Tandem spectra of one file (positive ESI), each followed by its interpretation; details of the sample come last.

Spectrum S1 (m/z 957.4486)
107.049 49 C7H7O+
133.065 19 C9H9O+
147.081 7 C10H11O+
161.095 5
187.111 30 C13H15O+
281.154 71 C19H21O2+
282.156 12
299.164 24 C19H23O3+
300.168 7
317.175 100 C19H25O4+
318.177 23
479.228 10 C25H35O9+
Annotation?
The ion is C50H69O18+. Eluted at 181 s.
Candidates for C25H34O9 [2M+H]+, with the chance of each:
  OCC1OC(OC(CCc2ccc(O)cc2)CC(O)CCc2ccc(O)cc2)C(O)C(O)C1O, p=30%
  not listed, p=70%

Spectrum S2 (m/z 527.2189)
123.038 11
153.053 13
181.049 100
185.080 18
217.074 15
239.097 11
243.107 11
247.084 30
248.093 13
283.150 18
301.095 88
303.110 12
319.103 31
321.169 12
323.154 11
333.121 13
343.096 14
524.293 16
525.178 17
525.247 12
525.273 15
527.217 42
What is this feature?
No confident match or formula. Eluted at 192 s.

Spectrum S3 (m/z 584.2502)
106.026 6
107.049 13 C7H7O+
124.040 34 C6H6NO2+
187.112 5 C13H15O+
250.070 10 C12H12NO5+
267.155 5
268.082 100 C12H14NO6+
269.084 13
281.156 7
286.094 18 C12H16NO7+
566.238 5 C31H36NO9+ (H2O lost)
584.249 48 C31H38NO10+ (precursor)
Identity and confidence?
C31H38NO10+; most likely C31H37NO10 as [M+H]+. No structure assigned. Eluted at 198 s.
Candidates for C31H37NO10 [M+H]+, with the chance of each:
  O=C(OCC1OC(OC(CCc2ccc(O)cc2)CC(O)CCc2ccc(O)cc2)C(O)C(O)C1O)c1cccnc1 (in silico), p=20%
  not listed, p=80%

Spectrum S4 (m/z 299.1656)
95.048 6
107.049 100 C7H7O+
108.050 5
121.065 5 C8H9O+
121.097 6
132.875 6
133.064 19 C9H9O+
135.118 8
147.082 9 C10H11O+
161.096 8 C11H13O+
163.117 9
173.101 4
179.005 5
179.101 6
187.111 18 C13H15O+
198.081 5
209.115 6
219.071 6
227.090 9
227.126 25
283.154 17
297.206 4
Best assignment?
The ion is C19H23O3+. Eluted at 200 s.

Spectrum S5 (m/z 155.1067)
83.082 3
85.028 11 C4H5O2+ (C5H10 lost)
93.062 4
95.049 3 C6H7O+ (C3H8O lost)
95.085 35 C7H11+ (C2H4O2 lost)
99.044 10 C5H7O2+ (C4H8 lost)
99.082 7
100.083 3
101.060 7 C5H9O2+ (C4H6 lost)
105.037 2
106.035 3
109.100 14 C8H13+ (CH2O2 lost)
113.058 10
114.071 3
118.024 3
119.085 9 C9H11+ (2 H2O lost)
127.113 9 C8H15O+ (CO lost)
131.979 3
135.032 3
137.096 22 C9H13O+ (H2O lost)
138.096 3
155.106 100 C9H15O2+ (precursor)
Best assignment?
The ion is C9H15O2+. Eluted at 215 s.

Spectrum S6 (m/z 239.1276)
105.034 29 C7H5O+
163.075 100 C10H11O2+ (C3H8O2 lost)
164.079 10
Identity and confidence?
C13H19O4+; most likely C13H18O4 as [M+H]+. No structure assigned. Eluted at 234 s.
Candidates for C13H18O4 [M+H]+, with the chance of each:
  1-(2-hydroxypropoxy)propan-2-yl benzoate, CC(O)COCC(C)OC(=O)c1ccccc1, p=30%
  3-(3-hydroxypropoxy)propyl benzoate, O=C(OCCCOCCCO)c1ccccc1, p=12%
  2-(2-hydroxypropoxy)propyl benzoate, CC(O)COC(C)COC(=O)c1ccccc1, p=6%
  1-(1-hydroxypropan-2-yloxy)propan-2-yl benzoate, CC(CO)OCC(C)OC(=O)c1ccccc1, p=6%
  2-(1-hydroxypropan-2-yloxy)propyl benzoate, CC(CO)OC(C)COC(=O)c1ccccc1, p=3%
  not listed, p=43%

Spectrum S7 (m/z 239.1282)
105.033 41 C7H5O+
117.091 11 C6H13O2+
163.075 100 C10H11O2+ (C3H8O2 lost)
164.079 9
What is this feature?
C13H19O4+; most likely C13H18O4 as [M+H]+. No structure assigned. Eluted at 237 s.
Candidates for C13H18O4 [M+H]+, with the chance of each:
  1-(2-hydroxypropoxy)propan-2-yl benzoate, CC(O)COCC(C)OC(=O)c1ccccc1, p=30%
  3-(3-hydroxypropoxy)propyl benzoate, O=C(OCCCOCCCO)c1ccccc1, p=12%
  2-(2-hydroxypropoxy)propyl benzoate, CC(O)COC(C)COC(=O)c1ccccc1, p=6%
  1-(1-hydroxypropan-2-yloxy)propan-2-yl benzoate, CC(CO)OCC(C)OC(=O)c1ccccc1, p=6%
  2-(1-hydroxypropan-2-yloxy)propyl benzoate, CC(CO)OC(C)COC(=O)c1ccccc1, p=3%
  not listed, p=43%

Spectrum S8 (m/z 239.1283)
105.034 32 C7H5O+
117.090 10
163.076 100 C10H11O2+ (C3H8O2 lost)
164.080 9
What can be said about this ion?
C13H19O4+; most likely C13H18O4 as [M+H]+. No structure assigned. Eluted at 238 s.
Candidates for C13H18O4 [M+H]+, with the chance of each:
  1-(2-hydroxypropoxy)propan-2-yl benzoate, CC(O)COCC(C)OC(=O)c1ccccc1, p=30%
  3-(3-hydroxypropoxy)propyl benzoate, O=C(OCCCOCCCO)c1ccccc1, p=12%
  2-(2-hydroxypropoxy)propyl benzoate, CC(O)COC(C)COC(=O)c1ccccc1, p=6%
  1-(1-hydroxypropan-2-yloxy)propan-2-yl benzoate, CC(CO)OCC(C)OC(=O)c1ccccc1, p=6%
  2-(1-hydroxypropan-2-yloxy)propyl benzoate, CC(CO)OC(C)COC(=O)c1ccccc1, p=3%
  not listed, p=43%

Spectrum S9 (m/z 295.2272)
79.053 10 C6H7+
81.075 12
95.089 12
97.101 15 C7H13+
99.079 25 C6H11O+
107.085 13 C8H11+
111.081 20 C7H11O+
135.117 15 C10H15+
137.097 16 C9H13O+
151.113 27 C10H15O+
152.115 11
161.131 15
189.111 38
190.117 10
201.163 11 C15H21+ (C3H10O3 lost)
229.147 11
241.193 13 C18H25+ (3 H2O lost)
259.203 17
277.180 10
277.215 100 C18H29O2+ (H2O lost)
278.220 27
295.226 81 C18H31O3+ (precursor)
What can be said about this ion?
The ion is C18H31O3+. Eluted at 240 s.

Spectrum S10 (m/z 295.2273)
81.068 8
93.070 11 C7H9+
95.086 5 C7H11+
97.101 7 C7H13+
99.080 19 C6H11O+
107.085 10 C8H11+
121.101 6 C9H13+
125.095 12 C8H13O+
133.102 9 C10H13+
147.118 6
151.111 18 C10H15O+
161.134 9
163.113 14 C11H15O+
165.129 7
175.148 5 C13H19+
179.143 17 C12H19O+
189.112 15
241.197 6 C18H25+ (3 H2O lost)
259.206 16 C18H27O+ (2 H2O lost)
277.217 100 C18H29O2+ (H2O lost)
278.219 17
295.227 69 C18H31O3+ (precursor)
Identity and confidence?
The ion is C18H31O3+. Eluted at 241 s.

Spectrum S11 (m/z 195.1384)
79.053 9 C6H7+
81.035 6
81.070 44 C6H9+
83.085 5 C6H11+
91.056 14
93.070 23 C7H9+
95.085 16 C7H11+
107.085 15 C8H11+ (C4H8O2 lost)
117.071 8
121.100 7 C9H13+ (C3H6O2 lost)
123.117 8 C9H15+ (C3H4O2 lost)
131.084 11
133.100 16 C10H13+ (C2H6O2 lost)
134.105 6
135.082 5
135.118 14
149.132 33 C11H17+ (CH2O2 lost)
150.138 7
159.118 14 C12H15+ (2 H2O lost)
177.127 20 C12H17O+ (H2O lost)
185.100 5
195.139 100 C12H19O2+ (precursor)
What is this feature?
The ion is C12H19O2+. Eluted at 241 s.

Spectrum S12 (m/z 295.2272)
81.070 14 C6H9+
83.086 19 C6H11+
95.085 9 C7H11+
99.080 18 C6H11O+
107.086 13 C8H11+
109.101 13 C8H13+
111.079 10 C7H11O+
121.101 14 C9H13+
145.103 8
147.116 9 C11H15+
149.135 10
151.112 27 C10H15O+
163.113 17 C11H15O+
165.130 10
179.146 7
181.122 7 C11H17O2+
189.111 25
249.220 9 C17H29O+ (CH2O2 lost)
259.206 9 C18H27O+ (2 H2O lost)
277.216 100 C18H29O2+ (H2O lost)
278.222 23 C18H30O2+•
295.225 58 C18H31O3+ (precursor)
What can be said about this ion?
The ion is C18H31O3+. Eluted at 242 s.

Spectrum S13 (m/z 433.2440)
97.101 9 C7H13+
107.085 4 C8H11+
125.096 22 C8H13O+
153.092 4 C9H13O2+
171.101 14 C9H15O3+
189.114 24 C9H17O4+
227.128 72 C12H19O4+
228.130 10
245.138 100 C12H21O5+
246.142 15
397.222 24 C21H33O7+ (2 H2O lost)
415.232 50 C21H35O8+ (H2O lost)
416.232 11
What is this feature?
Ion formula probably C21H37O9+. Eluted at 248 s.

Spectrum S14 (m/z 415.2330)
83.084 4 C6H11+
93.072 2
97.101 9 C7H13+
107.085 3 C8H11+
125.096 28 C8H13O+
135.079 2 C9H11O+
143.107 6 C8H15O2+
171.101 9 C9H15O3+
189.112 20 C9H17O4+
190.111 3
227.128 23 C12H19O4+
228.131 6
245.091 1
279.137 1
335.303 1
379.256 1
395.228 1
397.223 8 C21H33O7+ (H2O lost)
398.220 2
399.241 2
413.217 2
415.232 100 C21H35O8+ (precursor)
Identity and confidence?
The ion is C21H35O8+. Eluted at 251 s.

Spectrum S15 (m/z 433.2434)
97.101 8 C7H13+
125.096 27 C8H13O+
171.101 12 C9H15O3+
189.113 19 C9H17O4+
227.128 100 C12H19O4+
228.132 12
245.138 66 C12H21O5+
246.142 7
397.222 28 C21H33O7+ (2 H2O lost)
398.227 5
415.234 85 C21H35O8+ (H2O lost)
416.235 15
What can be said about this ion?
Ion formula probably C21H37O9+. Eluted at 251 s.

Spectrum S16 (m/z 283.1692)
107.049 100 C7H7O+
108.053 7
133.064 8 C9H9O+
189.126 15 C13H17O+ (C6H6O lost)
283.170 20 C19H23O2+ (precursor)
Best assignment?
The ion is C19H23O2+. Eluted at 252 s.
Candidates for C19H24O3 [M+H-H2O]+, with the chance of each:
  Centrolobol, Oc1ccc(CCCCC(O)CCc2ccc(O)cc2)cc1, p=10%
  not listed, p=90%

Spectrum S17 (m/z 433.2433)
97.101 7 C7H13+
125.096 21 C8H13O+
171.101 7 C9H15O3+
189.113 23 C9H17O4+
227.128 100 C12H19O4+
228.132 8
245.138 46 C12H21O5+
246.140 8
397.223 23 C21H33O7+ (2 H2O lost)
415.233 76 C21H35O8+ (H2O lost)
416.236 13
Which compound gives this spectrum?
Ion formula probably C21H37O9+. Eluted at 252 s.

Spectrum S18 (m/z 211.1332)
79.053 9
81.034 39 C5H5O+
81.067 10
83.047 14
97.098 7
99.045 11 C5H7O2+
105.033 28 C7H5O+
105.072 8
109.105 8
149.060 78 C9H9O2+ (C3H10O lost)
157.106 15
165.052 10
175.110 10
176.114 12
178.056 8
178.080 13
187.104 7
189.004 8
193.082 13
193.122 88 C12H17O2+ (H2O lost)
194.126 13
211.133 100 C12H19O3+ (precursor)
Best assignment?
The ion is C12H19O3+. Eluted at 255 s.

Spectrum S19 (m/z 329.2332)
81.033 9 C5H5O+
99.080 26 C6H11O+
109.100 15 C8H13+
121.102 14 C9H13+
135.117 12 C10H15+
139.112 37 C9H15O+
149.060 51 C9H9O2+
151.110 11 C10H15O+
155.107 23 C9H15O2+
157.122 83 C9H17O2+
158.129 14
173.119 41
195.141 12
211.130 11
275.205 22
291.196 14
293.212 100 C18H29O3+ (2 H2O lost)
294.217 26
295.221 17
311.223 65 C18H31O4+ (H2O lost)
312.227 12
327.216 10
Identity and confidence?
C18H33O5+; most likely C18H32O5 as [M+H]+. No structure assigned. Eluted at 256 s.

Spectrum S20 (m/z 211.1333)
81.033 10 C5H5O+
81.070 6 C6H9+
83.049 3 C5H7O+
83.085 7 C6H11+
95.046 5
95.084 3
105.034 9 C7H5O+
105.070 4 C8H9+
107.085 4 C8H11+
119.085 3 C9H11+ (C3H8O3 lost)
129.068 4
131.083 5
147.116 8 C11H15+ (CH2O2 + H2O lost)
149.060 39 C9H9O2+ (C3H10O lost)
157.102 5 C12H13+ (3 H2O lost)
175.110 15
176.117 3
188.069 3
193.122 57 C12H17O2+ (H2O lost)
194.137 6
195.130 4
211.133 100 C12H19O3+ (precursor)
What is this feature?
The ion is C12H19O3+. Eluted at 257 s.

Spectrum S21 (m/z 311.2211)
95.085 8 C7H11+
99.077 10
107.087 11 C8H11+
121.106 13
123.041 9
125.093 7
139.111 8 C9H15O+
153.090 7 C9H13O2+
155.104 9
159.120 11
189.113 20 C9H17O4+
193.123 17 C12H17O2+
195.138 10 C12H19O2+
259.213 7
262.130 8
275.205 14
291.192 16
293.170 9
293.213 100 C18H29O3+ (H2O lost)
294.209 20
309.177 9
311.222 75 C18H31O4+ (precursor)
Identity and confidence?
The ion is C18H31O4+. Eluted at 258 s.

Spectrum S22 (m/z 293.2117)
93.070 11 C7H9+
117.074 11
119.080 9
133.100 11 C10H13+
135.121 15
141.071 13
145.106 12
147.118 19
149.097 37 C10H13O+
151.111 11 C10H15O+
160.066 9
165.089 11
189.113 23
222.124 10 C13H18O3+•
247.218 9
275.203 94 C18H27O2+ (H2O lost)
276.201 12
277.182 13
277.210 16
291.153 13
291.192 9
293.211 100 C18H29O3+ (precursor)
Which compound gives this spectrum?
The ion is C18H29O3+. Eluted at 264 s.

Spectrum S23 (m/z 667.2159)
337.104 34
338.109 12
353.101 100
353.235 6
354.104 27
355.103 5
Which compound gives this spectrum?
No annotation. Eluted at 267 s.

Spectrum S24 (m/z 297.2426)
82.074 9
95.086 10 C7H11+
99.081 12 C6H11O+
117.072 12
121.102 19 C9H13+
123.118 18
125.098 20
127.113 13
135.078 13
135.123 9
137.133 12 C10H17+
139.114 14
141.133 11
195.094 9
218.089 12
256.129 13
261.221 20 C18H29O+ (2 H2O lost)
279.196 14
279.232 100 C18H31O2+ (H2O lost)
280.197 14
290.168 11
297.244 21 C18H33O3+ (precursor)
Which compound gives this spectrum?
The ion is C18H33O3+. Eluted at 281 s.

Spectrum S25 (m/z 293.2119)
81.067 17
85.061 8
95.051 7
95.087 11
97.101 18 C7H13+
105.032 9 C7H5O+
105.069 10 C8H9+
107.084 10
121.102 9 C9H13+
125.095 13
135.080 7 C9H11O+
149.096 27 C10H13O+
149.130 10
177.164 11 C13H21+
191.144 20 C13H19O+
223.118 11
223.138 9
275.201 100 C18H27O2+ (H2O lost)
276.204 22
277.214 22
291.198 10
293.211 70 C18H29O3+ (precursor)
What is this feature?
The ion is C18H29O3+. Eluted at 283 s.

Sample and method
Species: Homo sapiens
Instrument: maXis
Material: feces
Dataset: Danone fermentation study
Repository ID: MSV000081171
